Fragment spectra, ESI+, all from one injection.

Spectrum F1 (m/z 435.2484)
strong (>30%): 337.2718 [C21H37O3+ (loss of H3PO4)] 81.0702 [C6H9+] 98.9843 [H4O4P+] 155.0098 [C3H8O5P+] 95.0856 [C7H11+] 109.1012 [C8H13+] 67.0547 [C5H7+]
medium (5-30%): 263.2365 [C18H31O+ (loss of C3H9O6P)] 157.0832 97.1015 [C7H13+] 69.0704 [C5H9+] 123.1165 [C9H15+] 93.0703 [C7H9+] 83.0861 [C6H11+] 338.2765 121.1012 [C9H13+] 133.1011 [C10H13+] 107.0857 [C8H11+] 135.1168 [C10H15+] 161.1323 [C12H17+] 79.0546 [C6H7+] 245.2264 [C18H29+ (loss of C3H11O7P)]
ID: Ion C21H40O7P+, likely [M+H]+ of C21H39O7P; structure open. Retention time: 8.6 min.

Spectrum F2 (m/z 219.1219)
strong (>30%): 75.0444 [C3H7O2+ (loss of C7H12O3)] 103.0753 [C5H11O2+ (loss of C5H8O3)] 117.0546 [C5H9O3+ (loss of C5H10O2)] 71.0134 [C3H3O2+ (loss of C7H16O3)]
medium (5-30%): 89.0236 [C3H5O3+ (loss of C7H14O2)] 95.0858 [C7H11+ (loss of C3H8O5)] 69.0703 [C5H9+ (loss of C5H10O5)] 89.0599 [C4H9O2+ (loss of C6H10O3)]
ID: Ion C10H19O5+, likely [M+H]+ of C10H18O5; structure open. Retention time: 8.6 min.
Chance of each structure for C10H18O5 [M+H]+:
- 0.07 diethyl 2-ethoxy-2-methylpropanedioate, CCOC(=O)C(C)(OCC)C(=O)OCC
- 0.07 ethyl 4,4-diethoxy-2-oxobutanoate, CCOC(=O)C(=O)CC(OCC)OCC
- 0.04 ethyl 4,4-diethoxy-3-oxobutanoate, CCOC(=O)CC(=O)C(OCC)OCC
- 0.82 other

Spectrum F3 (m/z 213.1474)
strong (>30%): 127.1113 [C8H15O+ (loss of C4H6O2)] 109.1012 [C8H13+ (loss of C4H8O3)] 95.0858 [C7H11+ (loss of C5H10O3)]
medium (5-30%): 81.0703 [C6H9+ (loss of C6H12O3)] 123.0803 [C8H11O+ (loss of C4H10O2)] 93.0700 [C7H9+ (loss of C5H12O3)] 69.0704 [C5H9+ (loss of C7H12O3)] 161.1317 83.0493 [C5H7O+ (loss of C7H14O2)] 111.0823 67.0549 [C5H7+ (loss of C7H14O3)] 97.0649 [C6H9O+ (loss of C6H12O2)] 148.8115 102.1016 55.0550 [C4H7+ (loss of C8H14O3)] 136.9187 57.0086
ID: Composition C12H21O3+; not identified further. Retention time: 8.7 min.

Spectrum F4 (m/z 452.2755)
strong (>30%): 337.2716
medium (5-30%): 95.0857 [C7H11+] 81.0702 [C6H9+] 155.0098 [C3H8O5P+] 338.2747 98.9843 [H4O4P+] 67.0547 [C5H7+] 109.1011 [C8H13+] 263.2358 [C18H31O+ (loss of C3H12NO6P)] 245.2256 [C18H29+] 69.0704 [C5H9+] 83.0859 [C6H11+] 123.1165 [C9H15+] 107.0855 [C8H11+] 133.1009 [C10H13+] 93.0701 [C7H9+] 121.1010 [C9H13+] 147.1164 [C11H15+] 79.0547 [C6H7+] 173.0201 [C3H10O6P+] 135.1169 [C10H15+] 97.1013 [C7H13+]
ID: Composition C21H43NO7P+; not identified further. Retention time: 8.8 min.

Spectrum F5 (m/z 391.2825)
strong (>30%): 149.0229 [C8H5O3+] 187.0959 [C9H15O4+]
medium (5-30%): 75.0266 114.0914 111.0442 [C6H7O2+] 117.0731 373.1855
weak (<5%): 304.2302 71.0859 188.0997 57.0704 227.1279 169.0854 150.0265 93.0369 129.0549
ID: Ion C24H39O4+, likely [M+H]+ of C24H38O4; structure open. Retention time: 8.9 min.
Chance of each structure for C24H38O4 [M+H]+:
- 0.07 Dioctyl Phthalate, CCCCCCCCOC(=O)c1ccccc1C(=O)OCCCCCCCC
- 0.05 1-O-heptyl 2-O-nonyl benzene-1,2-dicarboxylate, CCCCCCCCCOC(=O)c1ccccc1C(=O)OCCCCCCC
- 0.04 2-hexadecoxycarbonylbenzoic acid, CCCCCCCCCCCCCCCCOC(=O)c1ccccc1C(=O)O
- 0.84 other

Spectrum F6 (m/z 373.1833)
strong (>30%): 187.0960 [C9H15O4+ (loss of C9H14O4)] 111.0443 [C6H7O2+]
medium (5-30%): 101.0603 [C5H9O2+] 89.0599 [C4H9O2+] 83.0497 [C5H7O+] 129.0546 [C6H9O3+] 169.0852 [C9H13O3+] 107.0705 [C4H11O3+] 107.0858 [C8H11+] 95.0856 [C7H11+] 93.0703 [C7H9+] 130.9654 97.1017 [C7H13+] 90.0232 74.9504 81.0703 [C6H9+] 113.9398 53.9378
weak (<5%): 62.0330
ID: Composition C18H29O8+; not identified further. Retention time: 8.9 min.

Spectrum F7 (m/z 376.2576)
strong (>30%): 376.2574 [C21H34N3O3+ precursor]
medium (5-30%): 302.1848 [C17H24N3O2+ (loss of C4H10O)] 293.1846 [C16H25N2O3+ (loss of C5H9N)]
weak (<5%): 209.1283 [C11H17N2O2+ (loss of C10H17NO)] 292.2009 [C16H26N3O2+ (loss of C5H8O)] 358.2469 [C21H32N3O2+ (loss of H2O)] 303.1871 135.1168 [C10H15+] 107.0854 [C8H11+] 294.1878 57.0704 [C4H9+]
ID: Composition C21H34N3O3+; not identified further. Likely class: Benzene and substituted derivatives. Retention time: 9.0 min.

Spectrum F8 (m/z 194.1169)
strong (>30%): 117.0697 [C9H9+ (loss of C2H7NO2)] 91.0544 [C7H7+ (loss of C4H9NO2)] 89.0599
medium (5-30%): 134.0959 [C9H12N+ (loss of C2H4O2)] 194.1168 [C11H16NO2+ precursor] 59.0496 [C3H7O+ (loss of C8H9NO)] 163.0755 [C10H11O2+ (loss of CH5N)] 133.0856 135.1164 [C10H15+ (loss of CHNO2)] 163.0392
weak (<5%): 177.0903 [C11H13O2+ (loss of NH3)] 87.0444 [C4H7O2+ (loss of C7H9N)] 101.0598 177.1257 135.0437 188.8467 112.9670 105.0697 137.9198
ID: Ion C11H16NO2+, likely [M+H]+ of C11H15NO2; structure open. Retention time: 9.0 min.
Chance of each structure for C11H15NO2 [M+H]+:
- 0.14 (2-amino-3-phenylpropyl) acetate, CC(=O)OCC(N)Cc1ccccc1 (in silico)
- 0.86 other

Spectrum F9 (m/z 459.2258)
strong (>30%): 119.0490 [C8H7O+]
medium (5-30%): 117.0697 [C9H9+] 194.1170 [C11H16NO2+] 134.0960 [C9H12N+] 238.1222 [C16H16NO+] 91.0544 [C7H7+] 177.0905 [C11H13O2+] 120.0525
ID: Composition C28H31N2O4+; not identified further. Retention time: 9.1 min.

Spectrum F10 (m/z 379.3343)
strong (>30%): 69.0704 [C5H9+] 83.0860 [C6H11+]
medium (5-30%): 159.1165 [C12H15+] 157.0836 145.1008 [C11H13+] 57.0706 [C4H9+] 95.0858 [C7H11+] 81.0701 [C6H9+] 67.0548 [C5H7+] 93.0702 [C7H9+] 131.0851 [C10H11+] 135.1161 [C10H15+] 253.1949 [C19H25+ (loss of C9H18)] 107.0858 [C8H11+] 161.1306 267.2153 173.1314 [C13H17+] 211.1476 [C16H19+ (loss of C12H24)] 374.3457 109.1013 [C8H13+] 145.8993 125.0956
ID: Composition C28H43+; not identified further. Likely class: Steroids and steroid derivatives. Retention time: 9.2 min.
Chance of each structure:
- 0.30 Ergosterol, CC(C)C(C)C=CC(C)C1CCC2C3=CC=C4CC(O)CCC4(C)C3CCC21C as [M+H-H2O]+
- 0.04 CC1=C(C=CC2=CCCC3(C)C2CCC3C(C)C=CC(C)C(C)C)CC(O)CC1 as [M+H-H2O]+
- 0.04 5alpha-ergosta-7,22-diene-3beta,5-diol, CC(C)C(C)C=CC(C)C1CCC2C3=CCC4(O)CC(O)CCC4(C)C3CCC21C as [M+H-2H2O]+
- 0.04 CC(C)C(C)C=CC(C)C1CCC2C3C(O)C=C4CC(O)CCC4(C)C3CCC12C as [M+H-2H2O]+
- 0.58 other

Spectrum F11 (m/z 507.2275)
strong (>30%): 238.1217 [C16H16NO+] 105.0336 [C7H5O+ benzoyl]
medium (5-30%): 117.0698 [C9H9+] 224.1062 [C15H14NO+] 239.1259 256.1325 [C16H18NO2+] 134.0961 [C9H12N+] 122.0598 [C7H8NO+]
weak (<5%): 91.0545
ID: Putatively Asperphenamate (C32H30N2O4, [M+H]+): O=C(NC(COC(=O)C(Cc1ccccc1)NC(=O)c1ccccc1)Cc1ccccc1)c1ccccc1. Retention time: 9.5 min.

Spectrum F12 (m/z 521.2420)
strong (>30%): 238.1218 [C16H16NO+] 252.1374 [C17H18NO+] 119.0490 [C8H7O+]
medium (5-30%): 117.0699 [C9H9+] 105.0337 [C7H5O+] 59.0497 [C3H7O+] 256.1325 [C16H18NO2+] 239.1246 134.0959 [C9H12N+] 136.0754 [C8H10NO+] 253.1409 362.2199
weak (<5%): 291.6870 224.1079 [C15H14NO+] 253.3205 398.3097 387.9580 150.9187 470.8438 248.0666 208.2143 91.0547 [C7H7+]
ID: Ion C33H33N2O4+, likely [M+H]+ of C33H32N2O4; structure open. Likely class: Carboxylic acids and derivatives. Retention time: 9.7 min.
Chance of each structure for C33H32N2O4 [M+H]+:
- 0.13 O=C(Cc1ccccc1)NC(Cc1ccccc1)C(=O)OCC(Cc1ccccc1)NC(=O)c1ccccc1
- 0.04 Cc1ccc(C(=O)NC(Cc2ccccc2)C(=O)OCC(Cc2ccccc2)NC(=O)c2ccccc2)cc1 (in silico)
- 0.83 other

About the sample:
Organisms in the study include: Bacteria, Fungi
MS platform: Q Exactive Plus
Setting: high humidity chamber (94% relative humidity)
Material: building material coupon swab
Title: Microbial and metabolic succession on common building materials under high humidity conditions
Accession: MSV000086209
